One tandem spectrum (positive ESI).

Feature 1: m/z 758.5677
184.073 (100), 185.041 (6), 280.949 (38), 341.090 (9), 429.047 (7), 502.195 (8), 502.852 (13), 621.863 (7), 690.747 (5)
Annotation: Lipid PC 34:2 (C42H80NO8P, [M+H]+); chains and positions are not fixed. Confidence 1.00. Observed at 727 s.
Peaks: m/z 184.073 C5H15NO4P+

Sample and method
Sample origin: Mus musculus
Instrument: LTQ-FT Thermo Scientific
Study design: Lipid droplets were isolated from hepatocytes of mice that were fed normal chow, fasted, or fed a high-fat diet. Lipidomic profiles of triacylglycerols and phospholipids were compared to see how nutritional stress changes the lipid droplet lipidome.
Sample metadata: treatment: fed normal chow diet; method: TG positive mode LC-MS, LTQ ion trap; material: hepatocyte lipid droplets; genotype: wild type
Study: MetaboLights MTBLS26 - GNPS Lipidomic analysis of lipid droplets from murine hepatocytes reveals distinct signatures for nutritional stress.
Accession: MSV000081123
